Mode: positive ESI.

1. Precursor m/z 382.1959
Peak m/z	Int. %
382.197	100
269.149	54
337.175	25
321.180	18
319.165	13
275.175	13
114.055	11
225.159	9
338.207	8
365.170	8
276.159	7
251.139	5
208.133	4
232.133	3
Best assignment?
Likely formula C18H27N3O6 ([M+H]+, ion C18H28N3O6+). Observed at 0.7 min.
Possible structures for C18H27N3O6 [M+H]+ (probability): 0.11 NC(CCCC1=C(CCC(N)C(=O)O)CC2CCC(C(=O)O)N=C12)C(=O)O; 0.05 NC(CCC1=CN2C(C(=O)O)CCCC2C2CCC(C(=O)O)NC12)C(=O)O (in silico); 0.84 not listed
Peaks: m/z 114.055 C5H8NO2+; m/z 208.133 C12H18NO2+; m/z 225.159 C12H21N2O2+; m/z 232.133 C14H18NO2+; m/z 251.139 C13H19N2O3+; m/z 269.149 C13H21N2O4+; m/z 275.175 C16H23N2O2+; m/z 276.159 C16H22NO3+; m/z 319.165 C17H23N2O4+; m/z 321.180 C17H25N2O4+; m/z 337.175 C17H25N2O5+; m/z 338.207 C17H28N3O4+; m/z 365.170 C18H25N2O6+; m/z 382.197 precursor

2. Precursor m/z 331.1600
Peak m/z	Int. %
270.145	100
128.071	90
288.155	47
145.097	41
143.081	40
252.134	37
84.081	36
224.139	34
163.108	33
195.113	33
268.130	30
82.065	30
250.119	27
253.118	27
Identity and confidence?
Likely formula C13H22N4O6 ([M+H]+, ion C13H23N4O6+). Observed at 0.7 min.
Peaks: m/z 82.065 C5H8N+; m/z 84.081 C5H10N+; m/z 128.071 C6H10NO2+; m/z 143.081 C6H11N2O2+; m/z 145.097 C6H13N2O2+; m/z 163.108 C6H15N2O3+; m/z 195.113 C10H15N2O2+; m/z 224.139 C11H18N3O2+; m/z 250.119 C12H16N3O3+; m/z 252.134 C12H18N3O3+; m/z 253.118 C12H17N2O4+; m/z 268.130 C12H18N3O4+; m/z 270.145 C12H20N3O4+; m/z 288.155 C12H22N3O5+

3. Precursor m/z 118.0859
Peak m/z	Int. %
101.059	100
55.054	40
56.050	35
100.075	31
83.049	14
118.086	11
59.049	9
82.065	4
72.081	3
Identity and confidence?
Ion formula C5H12NO2+; adduct and structure open. Likely class: Fatty Acyls. Observed at 0.7 min.
Peaks: m/z 55.054 C4H7+; m/z 56.050 C3H6N+; m/z 59.049 C3H7O+; m/z 82.065 C5H8N+; m/z 83.049 C5H7O+; m/z 100.075 C5H10NO+; m/z 101.059 C5H9O2+; m/z 118.086 precursor

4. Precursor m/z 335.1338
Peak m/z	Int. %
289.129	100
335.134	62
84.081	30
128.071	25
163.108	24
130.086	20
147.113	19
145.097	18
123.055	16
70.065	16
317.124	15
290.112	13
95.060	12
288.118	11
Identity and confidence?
Likely formula C15H18N4O5 ([M+H]+, ion C15H19N4O5+). Likely class: Carboxylic acids and derivatives. Observed at 0.7 min.
Possible structures for C15H18N4O5 [M+H]+ (probability): 0.35 NC(Cc1ccc(O)c(-n2cnc(CC(N)C(=O)O)c2)c1)C(=O)O; 0.17 NC(Cc1cn(NC(Cc2ccc(O)cc2)C(=O)O)cn1)C(=O)O; 0.03 beta-(N(pros)-histidino)-tyrosine, NC(Cc1cncn1C(c1ccc(O)cc1)C(N)C(=O)O)C(=O)O; 0.45 not listed
Peaks: m/z 70.065 C4H8N+; m/z 84.081 C5H10N+; m/z 95.060 C5H7N2+; m/z 123.055 C6H7N2O+; m/z 128.071 C6H10NO2+; m/z 130.086 C6H12NO2+; m/z 145.097 C6H13N2O2+; m/z 289.129 C14H17N4O3+; m/z 317.124 C15H17N4O4+; m/z 335.134 precursor

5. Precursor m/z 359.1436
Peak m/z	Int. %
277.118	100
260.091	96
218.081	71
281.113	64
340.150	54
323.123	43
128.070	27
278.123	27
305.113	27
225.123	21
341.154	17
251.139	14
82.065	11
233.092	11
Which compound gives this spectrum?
Likely formula C15H22N2O8 ([M+H]+, ion C15H23N2O8+). Observed at 0.7 min.
Peaks: m/z 82.065 C5H8N+; m/z 128.070 C6H10NO2+; m/z 218.081 C12H12NO3+; m/z 225.123 C11H17N2O3+; m/z 233.092 C12H13N2O3+; m/z 251.139 C13H19N2O3+; m/z 260.091 C14H14NO4+; m/z 277.118 C14H17N2O4+; m/z 281.113 C13H17N2O5+; m/z 305.113 C15H17N2O5+; m/z 323.123 C15H19N2O6+

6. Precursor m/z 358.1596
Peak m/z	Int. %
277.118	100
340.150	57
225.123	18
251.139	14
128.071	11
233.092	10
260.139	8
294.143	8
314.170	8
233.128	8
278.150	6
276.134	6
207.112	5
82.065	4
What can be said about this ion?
Likely formula C15H23N3O7 ([M+H]+, ion C15H24N3O7+). Likely class: Carboxylic acids and derivatives. Observed at 0.7 min.
Peaks: m/z 82.065 C5H8N+; m/z 128.071 C6H10NO2+; m/z 207.112 C11H15N2O2+; m/z 225.123 C11H17N2O3+; m/z 233.092 C12H13N2O3+; m/z 233.128 C13H17N2O2+; m/z 251.139 C13H19N2O3+; m/z 260.139 C14H18N3O2+; m/z 276.134 C14H18N3O3+; m/z 277.118 C14H17N2O4+; m/z 278.150 C14H20N3O3+; m/z 314.170 C14H24N3O5+; m/z 340.150 C15H22N3O6+

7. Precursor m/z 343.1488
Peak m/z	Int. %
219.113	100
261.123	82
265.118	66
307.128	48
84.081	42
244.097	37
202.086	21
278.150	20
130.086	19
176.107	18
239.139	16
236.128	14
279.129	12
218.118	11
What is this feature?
Likely formula C15H22N2O7 ([M+H]+, ion C15H23N2O7+). Likely class: Carboxylic acids and derivatives. Observed at 0.7 min.
Peaks: m/z 84.081 C5H10N+; m/z 130.086 C6H12NO2+; m/z 176.107 C11H14NO+; m/z 202.086 C12H12NO2+; m/z 218.118 C13H16NO2+; m/z 219.113 C12H15N2O2+; m/z 236.128 C13H18NO3+; m/z 239.139 C12H19N2O3+; m/z 244.097 C14H14NO3+; m/z 261.123 C14H17N2O3+; m/z 265.118 C13H17N2O4+; m/z 307.128 C15H19N2O5+

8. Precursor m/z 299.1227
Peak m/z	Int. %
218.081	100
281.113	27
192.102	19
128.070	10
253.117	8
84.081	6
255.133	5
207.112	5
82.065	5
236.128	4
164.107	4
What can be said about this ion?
Likely formula C13H18N2O6 ([M+H]+, ion C13H19N2O6+). Likely class: Carboxylic acids and derivatives. Observed at 0.7 min.
Peaks: m/z 82.065 C5H8N+; m/z 84.081 C5H10N+; m/z 128.070 C6H10NO2+; m/z 164.107 C10H14NO+; m/z 192.102 C11H14NO2+; m/z 207.112 C11H15N2O2+; m/z 218.081 C12H12NO3+; m/z 255.133 C12H19N2O4+; m/z 281.113 C13H17N2O5+

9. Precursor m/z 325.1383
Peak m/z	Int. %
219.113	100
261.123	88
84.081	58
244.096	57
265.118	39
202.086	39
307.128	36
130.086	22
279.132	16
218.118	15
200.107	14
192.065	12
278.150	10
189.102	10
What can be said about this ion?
Likely formula C15H20N2O6 ([M+H]+, ion C15H21N2O6+). Observed at 0.7 min.
Possible structures for C15H20N2O6 [M+H]+ (probability): 0.15 NC(CCCCNC1=CC(=O)C(=O)C=C1CCC(=O)O)C(=O)O; 0.85 not listed
Peaks: m/z 84.081 C5H10N+; m/z 130.086 C6H12NO2+; m/z 189.102 C11H13N2O+; m/z 192.065 C10H10NO3+; m/z 200.107 C13H14NO+; m/z 202.086 C12H12NO2+; m/z 218.118 C13H16NO2+; m/z 219.113 C12H15N2O2+; m/z 244.096 C14H14NO3+; m/z 261.123 C14H17N2O3+; m/z 265.118 C13H17N2O4+; m/z 307.128 C15H19N2O5+

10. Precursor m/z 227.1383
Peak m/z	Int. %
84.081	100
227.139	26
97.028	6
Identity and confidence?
Likely formula C11H18N2O3 ([M+H]+, ion C11H19N2O3+). Likely class: Carboxylic acids and derivatives. Observed at 0.7 min.
Possible structures for C11H18N2O3 [M+H]+ (probability): 0.45 1-(piperidine-2-carbonyl)pyrrolidine-2-carboxylic acid, O=C(O)C1CCCN1C(=O)C1CCCCN1; 0.04 CC1CCNC1C(=O)N1CCCC1C(=O)O; 0.51 not listed
Peaks: m/z 84.081 C5H10N+; m/z 97.028 C5H5O2+; m/z 227.139 precursor

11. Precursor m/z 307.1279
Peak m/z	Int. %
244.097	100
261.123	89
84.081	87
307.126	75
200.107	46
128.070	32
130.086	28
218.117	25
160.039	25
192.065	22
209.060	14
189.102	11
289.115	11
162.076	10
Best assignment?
No confident match or formula. Observed at 0.8 min.

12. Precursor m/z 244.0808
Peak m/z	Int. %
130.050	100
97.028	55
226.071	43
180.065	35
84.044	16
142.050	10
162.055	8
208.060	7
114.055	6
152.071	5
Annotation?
Likely formula C10H13NO6 ([M+H]+, ion C10H14NO6+). Likely class: Carboxylic acids and derivatives. Observed at 0.8 min.
Peaks: m/z 84.044 C4H6NO+; m/z 97.028 C5H5O2+; m/z 114.055 C5H8NO2+; m/z 130.050 C5H8NO3+; m/z 142.050 C6H8NO3+; m/z 152.071 C8H10NO2+; m/z 162.055 C9H8NO2+; m/z 180.065 C9H10NO3+; m/z 208.060 C10H10NO4+; m/z 226.071 C10H12NO5+

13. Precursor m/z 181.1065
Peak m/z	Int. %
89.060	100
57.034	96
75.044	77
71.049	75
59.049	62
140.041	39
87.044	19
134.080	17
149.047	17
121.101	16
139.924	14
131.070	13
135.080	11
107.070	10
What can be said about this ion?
Likely formula C7H16O5 ([M+H]+, ion C7H17O5+). Observed at 0.8 min.
Possible structures for C7H16O5 [M+H]+ (probability): 0.11 3-(2-hydroxy-3-methoxypropoxy)propane-1,2-diol, COCC(O)COCC(O)CO; 0.08 3-[(2S)-3-hydroxy-2-methoxypropoxy]propane-1,2-diol, COC(CO)COCC(O)CO; 0.03 COCC(CO)OC(CO)CO (in silico); 0.78 not listed
Peaks: m/z 57.034 C3H5O+; m/z 59.049 C3H7O+; m/z 71.049 C4H7O+; m/z 75.044 C3H7O2+; m/z 87.044 C4H7O2+; m/z 89.060 C4H9O2+; m/z 107.070 C4H11O3+; m/z 131.070 C6H11O3+

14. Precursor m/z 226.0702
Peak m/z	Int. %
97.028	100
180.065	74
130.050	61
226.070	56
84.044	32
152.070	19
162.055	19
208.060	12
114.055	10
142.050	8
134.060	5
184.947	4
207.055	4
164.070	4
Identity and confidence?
Ion formula C10H12NO5+; adduct and structure open. Likely class: Carboxylic acids and derivatives. Co-elutes with scan 12, which gives this ion as a fragment: possibly formed in the source. Observed at 0.8 min.
Peaks: m/z 84.044 C4H6NO+; m/z 97.028 C5H5O2+; m/z 114.055 C5H8NO2+; m/z 130.050 C5H8NO3+; m/z 134.060 C8H8NO+; m/z 142.050 C6H8NO3+; m/z 152.070 C8H10NO2+; m/z 162.055 C9H8NO2+; m/z 180.065 C9H10NO3+; m/z 208.060 C10H10NO4+; m/z 226.070 precursor

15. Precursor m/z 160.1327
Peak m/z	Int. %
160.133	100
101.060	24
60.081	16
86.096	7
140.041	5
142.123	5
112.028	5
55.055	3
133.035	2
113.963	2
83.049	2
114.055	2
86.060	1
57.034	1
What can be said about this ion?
Ion formula C8H18NO2+; adduct and structure open. Observed at 0.8 min.
Peaks: m/z 55.055 C4H7+; m/z 57.034 C3H5O+; m/z 60.081 C3H10N+; m/z 83.049 C5H7O+; m/z 86.060 C4H8NO+; m/z 86.096 C5H12N+; m/z 101.060 C5H9O2+; m/z 142.123 C8H16NO+; m/z 160.133 precursor

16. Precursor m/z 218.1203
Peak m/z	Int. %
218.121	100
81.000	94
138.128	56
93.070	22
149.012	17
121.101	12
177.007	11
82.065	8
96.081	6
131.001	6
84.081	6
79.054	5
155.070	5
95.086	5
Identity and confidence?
Likely formula C10H19NO2S ([M+H]+, ion C10H20NO2S+). Likely class: Sulfonyls. Observed at 0.8 min.
Possible structures for C10H19NO2S [M+H]+ (probability): 0.46 9-methylsulfonylnonanenitrile, CS(=O)(=O)CCCCCCCCC#N; 0.54 not listed
Peaks: m/z 79.054 C6H7+; m/z 81.000 CH5O2S+; m/z 82.065 C5H8N+; m/z 84.081 C5H10N+; m/z 93.070 C7H9+; m/z 95.086 C7H11+; m/z 96.081 C6H10N+; m/z 121.101 C9H13+; m/z 138.128 C9H16N+; m/z 218.121 precursor

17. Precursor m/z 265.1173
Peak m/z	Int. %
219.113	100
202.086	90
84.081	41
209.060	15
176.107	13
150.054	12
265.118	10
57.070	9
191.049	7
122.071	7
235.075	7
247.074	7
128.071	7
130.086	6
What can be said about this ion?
Best ion formula, uncertain: C13H17N2O4+. Observed at 0.8 min.
Peaks: m/z 57.070 C4H9+; m/z 84.081 C5H10N+; m/z 128.071 C6H10NO2+; m/z 130.086 C6H12NO2+; m/z 150.054 C8H8NO2+; m/z 176.107 C11H14NO+; m/z 202.086 C12H12NO2+; m/z 219.113 C12H15N2O2+; m/z 265.118 precursor

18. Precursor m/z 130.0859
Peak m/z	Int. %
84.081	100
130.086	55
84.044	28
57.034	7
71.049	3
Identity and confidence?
Pipecolic acid, C6H11NO2, [M+H]+, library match (level 2). SMILES C1(C(=O)O)CCCCN1 Alternative with the same formula: cycloleucine (NC1(C(=O)O)CCCC1). Observed at 0.9 min.
Peaks: m/z 84.044 C4H6NO+; m/z 84.081 C5H10N+; m/z 130.086 precursor

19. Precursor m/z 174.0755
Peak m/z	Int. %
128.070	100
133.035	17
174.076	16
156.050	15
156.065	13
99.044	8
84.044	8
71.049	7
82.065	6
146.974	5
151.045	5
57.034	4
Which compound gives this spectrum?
Ion formula C7H12NO4+; adduct and structure open. Observed at 0.9 min.
Peaks: m/z 71.049 C4H7O+; m/z 82.065 C5H8N+; m/z 84.044 C4H6NO+; m/z 99.044 C5H7O2+; m/z 128.070 C6H10NO2+; m/z 156.065 C7H10NO3+; m/z 174.076 precursor

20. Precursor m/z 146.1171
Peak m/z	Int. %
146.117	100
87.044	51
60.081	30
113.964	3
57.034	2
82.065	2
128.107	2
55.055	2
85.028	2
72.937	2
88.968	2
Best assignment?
Ion formula C7H16NO2+; adduct and structure open. Observed at 0.9 min.
Peaks: m/z 57.034 C3H5O+; m/z 60.081 C3H10N+; m/z 87.044 C4H7O2+; m/z 146.117 precursor

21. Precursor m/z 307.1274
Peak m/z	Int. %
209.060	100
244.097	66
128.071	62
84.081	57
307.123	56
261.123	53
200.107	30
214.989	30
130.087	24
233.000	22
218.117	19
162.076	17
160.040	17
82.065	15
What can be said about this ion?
Unknown. Observed at 0.9 min.

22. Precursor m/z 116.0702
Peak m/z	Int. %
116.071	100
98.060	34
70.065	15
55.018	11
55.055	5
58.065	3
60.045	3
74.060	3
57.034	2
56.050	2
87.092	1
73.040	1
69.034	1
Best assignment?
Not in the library, but it fragments like 5-aminolevulinic acid (NCC(=O)CCC(=O)O) offset by -15.9949 = -O. 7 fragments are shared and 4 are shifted. Likely C5H9NO2, observed as [M+H]+. Most simply one oxygen fewer (a deoxy form), position undetermined. The scaffold is a hypothesis. Observed at 0.9 min.
Peaks: m/z 55.018 C3H3O+; m/z 55.055 C4H7+; m/z 56.050 C3H6N+; m/z 57.034 C3H5O+; m/z 58.065 C3H8N+; m/z 60.045 C2H6NO+; m/z 69.034 C4H5O+; m/z 70.065 C4H8N+; m/z 98.060 C5H8NO+; m/z 116.071 precursor

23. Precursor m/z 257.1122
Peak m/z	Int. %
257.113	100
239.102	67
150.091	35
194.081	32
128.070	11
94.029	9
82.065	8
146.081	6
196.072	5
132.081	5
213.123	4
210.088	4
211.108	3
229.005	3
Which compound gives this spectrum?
Likely formula C11H16N2O5 ([M+H]+, ion C11H17N2O5+). Likely class: Carboxylic acids and derivatives. Observed at 1.0 min.
Peaks: m/z 82.065 C5H8N+; m/z 94.029 C5H4NO+; m/z 128.070 C6H10NO2+; m/z 132.081 C9H10N+; m/z 146.081 C6H12NO3+; m/z 150.091 C9H12NO+; m/z 194.081 C10H12NO3+; m/z 211.108 C10H15N2O3+; m/z 213.123 C10H17N2O3+; m/z 239.102 C11H15N2O4+; m/z 257.113 precursor

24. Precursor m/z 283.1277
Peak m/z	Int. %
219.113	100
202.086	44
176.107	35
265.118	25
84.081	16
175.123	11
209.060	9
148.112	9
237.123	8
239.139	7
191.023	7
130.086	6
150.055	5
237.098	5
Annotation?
Likely formula C13H18N2O5 ([M+H]+, ion C13H19N2O5+). Likely class: Carboxylic acids and derivatives. Observed at 1.0 min.
Peaks: m/z 84.081 C5H10N+; m/z 130.086 C6H12NO2+; m/z 148.112 C10H14N+; m/z 150.055 C8H8NO2+; m/z 175.123 C11H15N2+; m/z 176.107 C11H14NO+; m/z 202.086 C12H12NO2+; m/z 219.113 C12H15N2O2+; m/z 237.123 C12H17N2O3+; m/z 239.139 C12H19N2O3+; m/z 265.118 C13H17N2O4+

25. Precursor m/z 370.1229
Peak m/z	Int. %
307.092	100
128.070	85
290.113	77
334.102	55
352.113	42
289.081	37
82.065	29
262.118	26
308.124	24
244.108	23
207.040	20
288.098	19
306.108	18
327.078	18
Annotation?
Likely formula C15H19N3O8 ([M+H]+, ion C15H20N3O8+). Observed at 1.0 min.
Peaks: m/z 82.065 C5H8N+; m/z 128.070 C6H10NO2+; m/z 207.040 C9H7N2O4+; m/z 244.108 C13H14N3O2+; m/z 262.118 C13H16N3O3+; m/z 288.098 C14H14N3O4+; m/z 289.081 C14H13N2O5+; m/z 290.113 C14H16N3O4+; m/z 306.108 C14H16N3O5+; m/z 307.092 C14H15N2O6+; m/z 308.124 C14H18N3O5+; m/z 334.102 C15H16N3O6+; m/z 352.113 C15H18N3O7+

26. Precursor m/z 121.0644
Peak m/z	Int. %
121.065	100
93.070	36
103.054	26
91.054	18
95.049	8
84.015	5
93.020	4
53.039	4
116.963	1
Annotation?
Ion formula C8H9O+; adduct and structure open. Observed at 1.0 min.
Peaks: m/z 53.039 C4H5+; m/z 91.054 C7H7+; m/z 93.070 C7H9+; m/z 95.049 C6H7O+; m/z 103.054 C8H7+; m/z 121.065 precursor

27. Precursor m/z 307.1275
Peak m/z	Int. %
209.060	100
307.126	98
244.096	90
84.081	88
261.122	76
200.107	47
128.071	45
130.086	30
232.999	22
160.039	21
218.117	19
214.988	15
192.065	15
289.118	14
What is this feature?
Unknown. Observed at 1.0 min.

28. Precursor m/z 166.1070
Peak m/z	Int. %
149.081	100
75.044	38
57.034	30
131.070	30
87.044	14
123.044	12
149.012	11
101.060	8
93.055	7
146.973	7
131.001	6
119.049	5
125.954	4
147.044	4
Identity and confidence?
Likely formula C6H12O4 ([M+NH4]+, ion C6H16NO4+). Observed at 1.1 min.
Possible structures for C6H12O4 [M+NH4]+ (probability): 0.12 Glycerol 1-propanoate, CCC(=O)OCC(O)CO; 0.11 3-(oxiran-2-ylmethoxy)propane-1,2-diol, OCC(O)COCC1CO1; 0.07 2-(2-hydroxyethyl)-1,3-dioxan-5-ol, OCCC1OCC(O)CO1; 0.05 [5-(hydroxymethyl)-1,4-dioxan-2-yl]methanol, OCC1COC(CO)CO1; 0.65 not listed
Peaks: m/z 57.034 C3H5O+; m/z 75.044 C3H7O2+; m/z 87.044 C4H7O2+; m/z 93.055 C3H9O3+; m/z 101.060 C5H9O2+; m/z 131.070 C6H11O3+; m/z 149.081 C6H13O4+

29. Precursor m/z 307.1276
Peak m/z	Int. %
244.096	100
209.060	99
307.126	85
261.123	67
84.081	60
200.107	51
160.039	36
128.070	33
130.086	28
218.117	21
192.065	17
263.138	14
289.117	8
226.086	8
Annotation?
No confident match or formula. Observed at 1.1 min.

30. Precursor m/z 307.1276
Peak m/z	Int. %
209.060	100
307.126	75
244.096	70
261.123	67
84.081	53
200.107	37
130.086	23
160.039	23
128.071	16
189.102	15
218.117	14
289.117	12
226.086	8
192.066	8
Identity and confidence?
No confident match or formula. Observed at 1.2 min.

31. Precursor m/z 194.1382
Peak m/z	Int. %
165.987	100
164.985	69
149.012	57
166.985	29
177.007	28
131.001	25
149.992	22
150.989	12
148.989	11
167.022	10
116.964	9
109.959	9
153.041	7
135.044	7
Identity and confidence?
No annotation. Observed at 1.3 min.

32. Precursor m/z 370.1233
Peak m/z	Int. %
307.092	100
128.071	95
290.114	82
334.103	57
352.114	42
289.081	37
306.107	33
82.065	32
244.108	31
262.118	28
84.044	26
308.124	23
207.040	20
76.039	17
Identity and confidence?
Likely formula C15H19N3O8 ([M+H]+, ion C15H20N3O8+). Likely class: Carboxylic acids and derivatives. Observed at 1.4 min.
Peaks: m/z 76.039 C2H6NO2+; m/z 82.065 C5H8N+; m/z 84.044 C4H6NO+; m/z 128.071 C6H10NO2+; m/z 207.040 C9H7N2O4+; m/z 244.108 C13H14N3O2+; m/z 262.118 C13H16N3O3+; m/z 289.081 C14H13N2O5+; m/z 290.114 C14H16N3O4+; m/z 307.092 C14H15N2O6+; m/z 308.124 C14H18N3O5+; m/z 334.103 C15H16N3O6+; m/z 352.114 C15H18N3O7+

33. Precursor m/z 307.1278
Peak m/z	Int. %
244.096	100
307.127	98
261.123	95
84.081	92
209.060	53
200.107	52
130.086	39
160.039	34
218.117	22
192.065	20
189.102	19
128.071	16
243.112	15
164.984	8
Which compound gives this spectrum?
Ion formula C15H19N2O5+; adduct and structure open. Observed at 1.4 min.
Peaks: m/z 84.081 C5H10N+; m/z 128.071 C6H10NO2+; m/z 130.086 C6H12NO2+; m/z 160.039 C9H6NO2+; m/z 189.102 C11H13N2O+; m/z 192.065 C10H10NO3+; m/z 200.107 C13H14NO+; m/z 209.060 C14H9O2+; m/z 218.117 C13H16NO2+; m/z 243.112 C14H15N2O2+; m/z 244.096 C14H14NO3+; m/z 261.123 C14H17N2O3+; m/z 307.127 precursor

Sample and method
Organism or sample type: Panthera leo
Mass spectrometer: Q Exactive
Material: feces
Method: LC-MS/MS, Q Exactive, DDA
Extract: 50% methanol
Title: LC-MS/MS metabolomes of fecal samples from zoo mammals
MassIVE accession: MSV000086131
